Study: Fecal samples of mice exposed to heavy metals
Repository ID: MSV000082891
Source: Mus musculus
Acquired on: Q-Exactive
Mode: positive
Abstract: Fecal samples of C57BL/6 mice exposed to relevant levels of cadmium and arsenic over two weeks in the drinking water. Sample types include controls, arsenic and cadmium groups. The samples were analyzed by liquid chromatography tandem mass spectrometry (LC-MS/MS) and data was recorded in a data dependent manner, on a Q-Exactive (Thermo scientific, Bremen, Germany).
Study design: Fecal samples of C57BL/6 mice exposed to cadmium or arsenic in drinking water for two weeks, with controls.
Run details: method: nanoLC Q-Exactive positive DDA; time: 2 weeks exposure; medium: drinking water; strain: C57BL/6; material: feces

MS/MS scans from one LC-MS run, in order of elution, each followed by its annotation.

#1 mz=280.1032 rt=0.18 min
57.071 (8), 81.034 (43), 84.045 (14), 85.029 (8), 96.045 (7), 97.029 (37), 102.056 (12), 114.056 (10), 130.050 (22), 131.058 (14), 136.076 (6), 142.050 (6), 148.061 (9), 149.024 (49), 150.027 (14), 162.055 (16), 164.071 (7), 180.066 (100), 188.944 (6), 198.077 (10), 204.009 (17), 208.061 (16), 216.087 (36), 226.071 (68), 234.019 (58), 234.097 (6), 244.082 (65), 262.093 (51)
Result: Ion C10H18NO8+, likely [M+H]+ of C10H17NO8; structure open.
Structure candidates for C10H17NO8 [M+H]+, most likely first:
5% O=C(O)CCC(NCC(=O)C(O)C(O)CO)C(=O)O (in silico)
3% NC(CCC(=O)O)C(=O)OCC1OC(O)C(O)C1O
3% O=C(O)CCC(NCC1(O)OCC(O)C1O)C(=O)O (in silico)
89% none of these
Peak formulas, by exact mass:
m/z 57.071 C4H9+
m/z 81.034 C5H5O+
m/z 84.045 C4H6NO+
m/z 85.029 C4H5O2+
m/z 96.045 C5H6NO+
m/z 97.029 C5H5O2+
m/z 102.056 C4H8NO2+
m/z 114.056 C5H8NO2+
m/z 130.050 C5H8NO3+
m/z 136.076 C8H10NO+
m/z 142.050 C6H8NO3+
m/z 148.061 C5H10NO4+
m/z 149.024 C8H5O3+
m/z 162.055 C9H8NO2+
m/z 164.071 C9H10NO2+
m/z 180.066 C9H10NO3+
m/z 198.077 C9H12NO4+ (loss of CH6O4)
m/z 208.061 C10H10NO4+ (loss of H8O4)
m/z 216.087 C9H14NO5+ (loss of CH2O2 + H2O)
m/z 226.071 C10H12NO5+ (loss of 3 H2O)
m/z 244.082 C10H14NO6+ (loss of 2 H2O)
m/z 262.093 C10H16NO7+ (loss of H2O)

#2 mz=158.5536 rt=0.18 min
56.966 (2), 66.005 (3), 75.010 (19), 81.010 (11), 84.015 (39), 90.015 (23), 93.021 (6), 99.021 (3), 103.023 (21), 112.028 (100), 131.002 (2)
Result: Unassigned.

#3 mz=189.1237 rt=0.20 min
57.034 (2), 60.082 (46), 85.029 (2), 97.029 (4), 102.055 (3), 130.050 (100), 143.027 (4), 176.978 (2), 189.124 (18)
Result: The ion is C8H17N2O3+.
Peak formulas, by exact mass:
m/z 60.082 C3H10N+
m/z 97.029 C5H5O2+ (loss of C3H12N2O)
m/z 130.050 C5H8NO3+ (loss of C3H9N)
m/z 189.124 C8H17N2O3+ (precursor)

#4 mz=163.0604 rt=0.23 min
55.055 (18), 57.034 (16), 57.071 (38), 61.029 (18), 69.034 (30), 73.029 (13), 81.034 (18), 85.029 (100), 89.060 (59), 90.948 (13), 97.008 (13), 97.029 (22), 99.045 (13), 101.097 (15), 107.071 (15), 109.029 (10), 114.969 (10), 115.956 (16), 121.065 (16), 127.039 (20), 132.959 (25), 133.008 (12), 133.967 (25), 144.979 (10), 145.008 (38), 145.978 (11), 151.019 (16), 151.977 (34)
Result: The ion is C6H11O5+.
Peak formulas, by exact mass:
m/z 55.055 C4H7+
m/z 57.034 C3H5O+
m/z 57.071 C4H9+
m/z 61.029 C2H5O2+
m/z 69.034 C4H5O+ (loss of C2H6O4)
m/z 73.029 C3H5O2+ (loss of C3H6O3)
m/z 81.034 C5H5O+ (loss of CH6O4)
m/z 85.029 C4H5O2+ (loss of C2H6O3)
m/z 89.060 C4H9O2+ (loss of C2H2O3)
m/z 97.029 C5H5O2+ (loss of CH6O3)
m/z 99.045 C5H7O2+ (loss of CH2O2 + H2O)
m/z 107.071 C4H11O3+ (loss of C2O2)
m/z 109.029 C6H5O2+ (loss of 3 H2O)
m/z 127.039 C6H7O3+ (loss of 2 H2O)

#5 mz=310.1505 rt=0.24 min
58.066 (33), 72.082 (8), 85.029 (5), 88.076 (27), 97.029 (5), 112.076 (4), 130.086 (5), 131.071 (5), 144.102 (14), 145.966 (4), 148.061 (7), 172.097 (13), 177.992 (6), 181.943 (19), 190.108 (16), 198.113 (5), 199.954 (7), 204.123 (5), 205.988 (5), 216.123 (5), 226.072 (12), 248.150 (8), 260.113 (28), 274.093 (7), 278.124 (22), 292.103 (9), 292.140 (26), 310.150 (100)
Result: Ion formula probably C12H24NO8+.
Structure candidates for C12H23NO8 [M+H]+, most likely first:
21% OCC1NCCC(O)C1OC1OC(CO)C(O)C(O)C1O
9% methyl 5-(2,3,4,5,6-pentahydroxyhexanoylamino)pentanoate, COC(=O)CCCCNC(=O)C(O)C(O)C(O)C(O)CO
9% COC1OC(CC2(CO)NCC(O)C2O)C(O)C(O)C1O
4% COC1OC(CN2CC(O)C(O)C2CO)C(O)C(O)C1O
57% none of these
Peak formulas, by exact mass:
m/z 58.066 C3H8N+
m/z 72.082 C4H10N+
m/z 85.029 C4H5O2+
m/z 88.076 C4H10NO+
m/z 97.029 C5H5O2+
m/z 112.076 C6H10NO+
m/z 130.086 C6H12NO2+
m/z 131.071 C6H11O3+
m/z 144.102 C7H14NO2+
m/z 148.061 C5H10NO4+
m/z 172.097 C8H14NO3+
m/z 190.108 C8H16NO4+
m/z 198.113 C10H16NO3+
m/z 204.123 C9H18NO4+
m/z 216.123 C10H18NO4+ (loss of C2H6O4)
m/z 226.072 C10H12NO5+ (loss of C2H12O3)
m/z 248.150 C11H22NO5+ (loss of CH2O3)
m/z 260.113 C11H18NO6+ (loss of CH6O2)
m/z 278.124 C11H20NO7+ (loss of CH4O)
m/z 292.140 C12H22NO7+ (loss of H2O)
m/z 310.150 C12H24NO8+ (precursor)

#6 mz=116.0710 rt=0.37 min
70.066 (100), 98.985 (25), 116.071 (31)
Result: The ion is C5H10NO2+. Likely class: Carboxylic acids and derivatives. May be an in-source fragment.
Peak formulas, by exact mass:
m/z 70.066 C4H8N+ (loss of CH2O2)
m/z 116.071 C5H10NO2+ (precursor)

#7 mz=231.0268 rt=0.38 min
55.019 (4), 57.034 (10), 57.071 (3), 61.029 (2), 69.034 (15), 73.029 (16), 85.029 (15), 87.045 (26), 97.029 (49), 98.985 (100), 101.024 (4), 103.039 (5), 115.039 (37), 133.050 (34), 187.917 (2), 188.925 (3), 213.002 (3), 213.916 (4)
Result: Ion C5H12O8P+, likely [M+H]+ of C5H11O8P; structure open.
Structure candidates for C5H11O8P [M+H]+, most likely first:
33% Ribulose 5-phosphate, O=C(CO)C(O)C(O)COP(=O)(O)O
67% none of these
Peak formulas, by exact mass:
m/z 55.019 C3H3O+
m/z 57.034 C3H5O+
m/z 69.034 C4H5O+
m/z 73.029 C3H5O2+
m/z 85.029 C4H5O2+
m/z 87.045 C4H7O2+
m/z 97.029 C5H5O2+
m/z 98.985 H4O4P+
m/z 103.039 C4H7O3+
m/z 115.039 C5H7O3+
m/z 133.050 C5H9O4+ (loss of H3PO4)

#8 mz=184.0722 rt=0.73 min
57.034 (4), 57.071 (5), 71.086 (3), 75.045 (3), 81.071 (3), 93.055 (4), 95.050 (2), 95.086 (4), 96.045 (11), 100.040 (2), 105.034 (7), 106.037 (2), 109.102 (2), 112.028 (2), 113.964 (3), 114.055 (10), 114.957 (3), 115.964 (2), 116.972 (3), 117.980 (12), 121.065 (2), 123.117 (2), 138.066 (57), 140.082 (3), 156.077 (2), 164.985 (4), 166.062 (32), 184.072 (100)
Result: Ion C7H10N3O3+, likely [M+H]+ of C7H9N3O3; structure open. Likely class: Diazines.
Structure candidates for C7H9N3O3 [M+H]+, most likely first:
43% Cc1nc(N)[nH]c(=O)c1CC(=O)O
57% none of these
Peak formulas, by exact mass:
m/z 57.034 C3H5O+
m/z 57.071 C4H9+
m/z 75.045 C3H7O2+
m/z 81.071 C6H9+
m/z 96.045 C5H6NO+ (loss of C2H4N2O2)
m/z 114.055 C5H8NO2+ (loss of C2H2N2O)
m/z 138.066 C6H8N3O+ (loss of CH2O2)
m/z 140.082 C6H10N3O+ (loss of CO2)
m/z 166.062 C7H8N3O2+ (loss of H2O)
m/z 184.072 C7H10N3O3+ (precursor)

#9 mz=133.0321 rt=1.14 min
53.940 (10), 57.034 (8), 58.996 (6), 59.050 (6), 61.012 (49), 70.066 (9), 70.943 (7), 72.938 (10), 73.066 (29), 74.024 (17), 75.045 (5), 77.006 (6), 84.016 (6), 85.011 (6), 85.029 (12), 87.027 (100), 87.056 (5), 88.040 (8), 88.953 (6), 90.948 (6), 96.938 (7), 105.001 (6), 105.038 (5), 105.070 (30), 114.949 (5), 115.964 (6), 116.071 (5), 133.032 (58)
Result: The ion is C5H9O2S+. This ion alone may not settle the call.
Peak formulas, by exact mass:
m/z 57.034 C3H5O+ (loss of C2H4OS)
m/z 58.996 C2H3S+ (loss of C3H6O2)
m/z 59.050 C3H7O+ (loss of C2H2OS)
m/z 61.012 C2H5S+ (loss of C3H4O2)
m/z 73.066 C4H9O+ (loss of COS)
m/z 75.045 C3H7O2+ (loss of C2H2S)
m/z 77.006 C2H5OS+ (loss of C3H4O)
m/z 85.011 C4H5S+ (loss of CH4O2)
m/z 85.029 C4H5O2+ (loss of CH4S)
m/z 87.027 C4H7S+ (loss of CH2O2)
m/z 105.001 C3H5O2S+ (loss of C2H4)
m/z 105.038 C4H9OS+ (loss of CO)
m/z 133.032 C5H9O2S+ (precursor)

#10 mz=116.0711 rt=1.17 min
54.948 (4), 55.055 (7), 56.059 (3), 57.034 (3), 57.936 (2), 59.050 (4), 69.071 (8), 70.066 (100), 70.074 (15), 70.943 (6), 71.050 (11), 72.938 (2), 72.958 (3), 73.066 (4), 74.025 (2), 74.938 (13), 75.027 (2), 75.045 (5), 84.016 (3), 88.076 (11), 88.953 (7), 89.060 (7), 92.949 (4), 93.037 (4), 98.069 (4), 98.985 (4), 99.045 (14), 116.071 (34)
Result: The ion is C5H10NO2+. May be an in-source fragment.
Peak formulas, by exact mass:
m/z 55.055 C4H7+ (loss of CH3NO2)
m/z 59.050 C3H7O+ (loss of C2H3NO)
m/z 70.066 C4H8N+ (loss of CH2O2)
m/z 71.050 C4H7O+ (loss of CH3NO)
m/z 75.045 C3H7O2+ (loss of C2H3N)
m/z 88.076 C4H10NO+ (loss of CO)
m/z 89.060 C4H9O2+ (loss of HCN)
m/z 99.045 C5H7O2+ (loss of NH3)
m/z 116.071 C5H10NO2+ (precursor)

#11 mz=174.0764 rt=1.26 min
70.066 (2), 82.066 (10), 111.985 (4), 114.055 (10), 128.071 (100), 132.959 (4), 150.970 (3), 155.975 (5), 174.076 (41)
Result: Ion C7H12NO4+, likely [M+H]+ of C7H11NO4; structure open. Likely class: Carboxylic acids and derivatives.
Peak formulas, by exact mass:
m/z 82.066 C5H8N+ (loss of C2H4O4)
m/z 114.055 C5H8NO2+ (loss of C2H4O2)
m/z 128.071 C6H10NO2+ (loss of CH2O2)
m/z 174.076 C7H12NO4+ (precursor)

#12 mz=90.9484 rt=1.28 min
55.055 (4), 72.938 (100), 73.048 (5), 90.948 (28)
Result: No annotation.

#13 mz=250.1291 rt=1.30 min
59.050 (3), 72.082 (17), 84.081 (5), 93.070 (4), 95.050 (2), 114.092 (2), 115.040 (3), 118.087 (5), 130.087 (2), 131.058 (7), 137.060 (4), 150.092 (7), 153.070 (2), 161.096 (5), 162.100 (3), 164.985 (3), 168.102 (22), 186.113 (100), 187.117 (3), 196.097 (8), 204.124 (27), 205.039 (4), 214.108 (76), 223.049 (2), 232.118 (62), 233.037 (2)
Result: Ion C10H20NO6+, likely [M+H]+ of C10H19NO6; structure open. Likely class: Carboxylic acids and derivatives.
Structure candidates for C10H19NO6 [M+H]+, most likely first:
14% CC(C)C(NCC1(O)OCC(O)C1O)C(=O)O (in silico)
13% CC(C)C(NCC(=O)C(O)C(O)CO)C(=O)O
4% O=C(O)CCCCNCC1(O)OCC(O)C1O
69% none of these
Peak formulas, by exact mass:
m/z 72.082 C4H10N+
m/z 84.081 C5H10N+
m/z 118.087 C5H12NO2+
m/z 137.060 C8H9O2+
m/z 150.092 C9H12NO+
m/z 168.102 C9H14NO2+ (loss of CH6O4)
m/z 186.113 C9H16NO3+ (loss of CH2O2 + H2O)
m/z 196.097 C10H14NO3+ (loss of 3 H2O)
m/z 204.124 C9H18NO4+ (loss of CH2O2)
m/z 214.108 C10H16NO4+ (loss of 2 H2O)
m/z 232.118 C10H18NO5+ (loss of H2O)

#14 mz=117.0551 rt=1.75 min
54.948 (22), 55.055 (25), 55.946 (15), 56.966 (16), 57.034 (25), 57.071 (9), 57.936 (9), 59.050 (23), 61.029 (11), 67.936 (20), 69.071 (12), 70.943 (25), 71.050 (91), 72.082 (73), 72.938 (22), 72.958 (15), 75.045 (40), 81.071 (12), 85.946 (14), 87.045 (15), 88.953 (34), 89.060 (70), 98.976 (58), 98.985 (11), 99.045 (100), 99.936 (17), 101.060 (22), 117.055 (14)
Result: Ion C5H9O3+, likely [M+H]+ of C5H8O3; structure open.
Structure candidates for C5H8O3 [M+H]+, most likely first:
13% Levulinic acid, CC(=O)CCC(=O)O
3% 5-hydroxypentane-2,3-dione, CC(=O)C(=O)CCO
84% none of these
Peak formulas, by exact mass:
m/z 55.055 C4H7+ (loss of CH2O3)
m/z 57.034 C3H5O+ (loss of C2H4O2)
m/z 59.050 C3H7O+ (loss of C2H2O2)
m/z 61.029 C2H5O2+ (loss of C3H4O)
m/z 71.050 C4H7O+ (loss of CH2O2)
m/z 75.045 C3H7O2+ (loss of C2H2O)
m/z 87.045 C4H7O2+ (loss of CH2O)
m/z 89.060 C4H9O2+ (loss of CO)
m/z 99.045 C5H7O2+ (loss of H2O)
m/z 117.055 C5H9O3+ (precursor)

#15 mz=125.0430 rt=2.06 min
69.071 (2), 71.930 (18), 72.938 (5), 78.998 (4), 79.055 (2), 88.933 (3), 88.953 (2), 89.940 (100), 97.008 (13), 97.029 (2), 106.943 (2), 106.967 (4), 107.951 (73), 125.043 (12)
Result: No annotation.

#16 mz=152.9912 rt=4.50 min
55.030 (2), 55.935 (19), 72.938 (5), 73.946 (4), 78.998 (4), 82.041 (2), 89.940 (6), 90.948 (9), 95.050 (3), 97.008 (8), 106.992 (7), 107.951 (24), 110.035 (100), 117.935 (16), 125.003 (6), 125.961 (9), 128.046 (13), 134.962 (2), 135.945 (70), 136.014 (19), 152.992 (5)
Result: No confident match or formula.

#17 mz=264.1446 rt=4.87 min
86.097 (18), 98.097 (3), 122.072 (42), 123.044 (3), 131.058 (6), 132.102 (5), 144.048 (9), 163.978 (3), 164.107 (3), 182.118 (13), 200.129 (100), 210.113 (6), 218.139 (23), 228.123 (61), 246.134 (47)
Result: Ion C11H22NO6+, likely [M+H]+ of C11H21NO6; structure open. Likely class: Carboxylic acids and derivatives.
Structure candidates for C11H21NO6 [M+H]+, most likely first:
11% CC(C)CC(NCC(=O)C(O)C(O)CO)C(=O)O
6% CC(C)CC(NCC1(O)OCC(O)C1O)C(=O)O (in silico)
83% none of these
Peak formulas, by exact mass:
m/z 86.097 C5H12N+
m/z 132.102 C6H14NO2+
m/z 182.118 C10H16NO2+ (loss of CH6O4)
m/z 200.129 C10H18NO3+ (loss of CH2O2 + H2O)
m/z 210.113 C11H16NO3+ (loss of 3 H2O)
m/z 218.139 C10H20NO4+ (loss of CH2O2)
m/z 228.123 C11H18NO4+ (loss of 2 H2O)
m/z 246.134 C11H20NO5+ (loss of H2O)

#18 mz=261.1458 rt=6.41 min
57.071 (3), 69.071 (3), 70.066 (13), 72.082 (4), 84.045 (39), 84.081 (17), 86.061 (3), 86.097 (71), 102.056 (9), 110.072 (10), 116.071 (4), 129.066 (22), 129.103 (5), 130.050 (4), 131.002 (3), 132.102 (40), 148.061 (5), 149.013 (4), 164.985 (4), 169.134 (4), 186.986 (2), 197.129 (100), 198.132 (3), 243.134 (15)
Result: Ion C11H21N2O5+, likely [M+H]+ of C11H20N2O5; structure open. Likely class: Carboxylic acids and derivatives.
Structure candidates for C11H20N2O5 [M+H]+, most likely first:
50% Glu-Leu, CC(C)CC(NC(=O)C(N)CCC(=O)O)C(=O)O
4% glutamylisoleucine, CCC(C)C(NC(=O)C(N)CCC(=O)O)C(=O)O
46% none of these
Peak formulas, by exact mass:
m/z 70.066 C4H8N+
m/z 72.082 C4H10N+
m/z 84.045 C4H6NO+
m/z 84.081 C5H10N+
m/z 86.097 C5H12N+
m/z 102.056 C4H8NO2+
m/z 116.071 C5H10NO2+
m/z 129.066 C5H9N2O2+
m/z 129.103 C6H13N2O+
m/z 132.102 C6H14NO2+
m/z 148.061 C5H10NO4+
m/z 169.134 C9H17N2O+ (loss of C2H4O4)
m/z 197.129 C10H17N2O2+ (loss of CH2O2 + H2O)
m/z 243.134 C11H19N2O4+ (loss of H2O)

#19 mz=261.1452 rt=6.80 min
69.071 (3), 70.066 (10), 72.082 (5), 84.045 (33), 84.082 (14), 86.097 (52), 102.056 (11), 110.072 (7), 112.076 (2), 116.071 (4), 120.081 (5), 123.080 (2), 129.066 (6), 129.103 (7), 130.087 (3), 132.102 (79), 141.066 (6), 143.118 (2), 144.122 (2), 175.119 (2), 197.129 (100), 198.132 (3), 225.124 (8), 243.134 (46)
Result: Ion C11H21N2O5+, likely [M+H]+ of C11H20N2O5; structure open. Likely class: Carboxylic acids and derivatives.
Structure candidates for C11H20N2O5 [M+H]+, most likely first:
50% Glu-Leu, CC(C)CC(NC(=O)C(N)CCC(=O)O)C(=O)O
4% glutamylisoleucine, CCC(C)C(NC(=O)C(N)CCC(=O)O)C(=O)O
46% none of these
Peak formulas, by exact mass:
m/z 70.066 C4H8N+
m/z 72.082 C4H10N+
m/z 84.045 C4H6NO+
m/z 84.082 C5H10N+
m/z 86.097 C5H12N+
m/z 102.056 C4H8NO2+
m/z 116.071 C5H10NO2+
m/z 120.081 C8H10N+
m/z 129.066 C5H9N2O2+
m/z 129.103 C6H13N2O+
m/z 132.102 C6H14NO2+
m/z 141.066 C6H9N2O2+
m/z 197.129 C10H17N2O2+ (loss of CH2O2 + H2O)
m/z 225.124 C11H17N2O3+ (loss of 2 H2O)
m/z 243.134 C11H19N2O4+ (loss of H2O)

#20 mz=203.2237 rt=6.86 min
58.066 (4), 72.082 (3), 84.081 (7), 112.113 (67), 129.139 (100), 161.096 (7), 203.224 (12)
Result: Spermine, C10H26N4, [M+H]+, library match (level 2). SMILES NCCCNCCCCNCCCN. Compound class: Organonitrogen compounds.
Peak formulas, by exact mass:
m/z 58.066 C3H8N+
m/z 72.082 C4H10N+
m/z 84.081 C5H10N+
m/z 129.139 C7H17N2+ (loss of C3H10N2)
m/z 203.224 C10H27N4+ (precursor)
